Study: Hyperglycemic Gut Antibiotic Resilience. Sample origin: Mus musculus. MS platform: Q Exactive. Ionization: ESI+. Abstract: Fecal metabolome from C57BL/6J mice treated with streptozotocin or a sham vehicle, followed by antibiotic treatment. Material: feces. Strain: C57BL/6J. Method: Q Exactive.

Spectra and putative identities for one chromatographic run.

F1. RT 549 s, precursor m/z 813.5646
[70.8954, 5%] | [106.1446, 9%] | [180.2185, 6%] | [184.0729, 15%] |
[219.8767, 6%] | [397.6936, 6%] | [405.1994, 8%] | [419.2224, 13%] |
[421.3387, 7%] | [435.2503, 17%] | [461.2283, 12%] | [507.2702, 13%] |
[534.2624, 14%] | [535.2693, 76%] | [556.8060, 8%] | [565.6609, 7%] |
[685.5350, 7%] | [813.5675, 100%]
No confident match or formula.

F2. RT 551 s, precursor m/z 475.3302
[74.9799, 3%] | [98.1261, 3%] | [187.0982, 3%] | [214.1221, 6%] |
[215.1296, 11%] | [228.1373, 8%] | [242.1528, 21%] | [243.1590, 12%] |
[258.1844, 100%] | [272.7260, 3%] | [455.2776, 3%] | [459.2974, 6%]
No annotation.

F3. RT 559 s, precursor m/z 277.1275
[68.9969, 7%] <C3HO2+> | [105.0180, 11%] <C3H5O4+ loss of C9H16O3> | [111.0075, 6%] <C5H3O3+ loss of C7H18O4> | [115.0385, 11%] <C5H7O3+ loss of C7H14O4> |
[129.0179, 10%] <C5H5O4+ loss of C7H16O3> | [133.0493, 27%] <C5H9O4+ loss of C7H12O3> | [136.9285, 4%] | [139.0018, 7%] |
[157.0112, 4%] | [157.0490, 100%] <C7H9O4+ loss of C5H12O3> | [171.8204, 4%] | [180.9025, 4%] |
[191.0629, 3%] | [203.0909, 8%] <C9H15O5+ loss of C3H6O2> | [249.7249, 4%]
[M+H]+ of Triethyl citrate (C12H20O7); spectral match. CCOC(=O)CC(O)(CC(=O)OCC)C(=O)OCC. Belongs to Organic acids and derivatives > Carboxylic acids and derivatives.
